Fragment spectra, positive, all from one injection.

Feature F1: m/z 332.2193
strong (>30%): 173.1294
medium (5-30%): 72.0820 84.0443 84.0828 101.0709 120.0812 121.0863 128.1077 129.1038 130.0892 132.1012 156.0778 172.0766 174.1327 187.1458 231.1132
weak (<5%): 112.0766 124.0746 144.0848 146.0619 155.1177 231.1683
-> Likely formula C15H29N3O5 ([M+H]+, ion C15H30N3O5+). It comes off at 2.3 min.
Peaks:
187.1458: C9H19N2O2+
173.1294: C8H17N2O2+
172.0766: C11H10NO+
156.0778: C6H10N3O2+
146.0619: C9H8NO+
129.1038: C6H13N2O+
128.1077: C7H14NO+
121.0863: C5H13O3+
120.0812: C8H10N+
112.0766: C6H10NO+
101.0709: C4H9N2O+
84.0443: C4H6NO+
72.0820: C4H10N+
Candidates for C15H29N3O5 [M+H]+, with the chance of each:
Thr-Val-Leu, CC(C)CC(NC(=O)C(NC(=O)C(N)C(C)O)C(C)C)C(=O)O: 10%
Thr-Val-Ile, CCC(C)C(NC(=O)C(NC(=O)C(N)C(C)O)C(C)C)C(=O)O: 4%
none of these: 86%

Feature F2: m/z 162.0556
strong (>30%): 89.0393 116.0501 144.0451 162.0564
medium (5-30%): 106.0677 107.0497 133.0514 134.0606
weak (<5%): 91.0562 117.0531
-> Ion formula C9H8NO2+; adduct and structure open. Class: Quinolines and derivatives. It comes off at 1.6 min.
Peaks:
162.0564: precursor
144.0451: C9H6NO+ (H2O lost)
134.0606: C8H8NO+ (CO lost)
116.0501: C8H6N+ (CH2O2 lost)
107.0497: C7H7O+ (C2HNO lost)
89.0393: C7H5+ (C2H3NO2 lost)

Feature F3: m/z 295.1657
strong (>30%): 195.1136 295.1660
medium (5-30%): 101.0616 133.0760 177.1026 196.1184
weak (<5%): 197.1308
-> Ion formula C15H23N2O4+; adduct and structure open. It comes off at 2.3 min.
Peaks:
295.1660: precursor
197.1308: C10H17N2O2+ (C5H6O2 lost)
195.1136: C10H15N2O2+
177.1026: C10H13N2O+
133.0760: C8H9N2+

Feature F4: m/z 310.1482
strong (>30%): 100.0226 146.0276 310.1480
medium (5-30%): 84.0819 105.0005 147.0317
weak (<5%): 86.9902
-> C16H24NO3S+ fits the precursor and fragments; [M+H]+ of C16H23NO3S. Structure not assigned. It comes off at 2.4 min.
Peaks:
310.1480: precursor
146.0276: C5H8NO2S+
105.0005: C3H5O2S+
100.0226: C4H6NS+
86.9902: C3H3OS+
84.0819: C5H10N+

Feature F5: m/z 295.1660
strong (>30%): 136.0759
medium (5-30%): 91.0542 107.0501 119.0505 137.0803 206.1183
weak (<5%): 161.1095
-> H-Tyr-Leu-OH, CC(C)CC(NC(=O)C(N)Cc1ccc(O)cc1)C(=O)O or a close isomer (C15H22N2O4, [M+H]+). Class: Carboxylic acids and derivatives. It comes off at 2.0 min.
Peaks:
206.1183: C12H16NO2+ (C3H7NO2 lost)
161.1095: C10H13N2+
136.0759: C8H10NO+
119.0505: C8H7O+
107.0501: C7H7O+
91.0542: C7H7+
Candidates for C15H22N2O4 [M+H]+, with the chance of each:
H-Tyr-Leu-OH, CC(C)CC(NC(=O)C(N)Cc1ccc(O)cc1)C(=O)O: 40%
H-Tyr-Ile-OH, CCC(C)C(NC(=O)C(N)Cc1ccc(O)cc1)C(=O)O: 9%
none of these: 51%

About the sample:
Species: Mus musculus
Instrument: maXis
Extract: 50% methanol
Health: healthy
Treatment: Salmonella infection
Time: day 10
Method: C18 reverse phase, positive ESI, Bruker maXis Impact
Material: feces
Sex: female
Data set: SEED - Mouse Fecal Samples
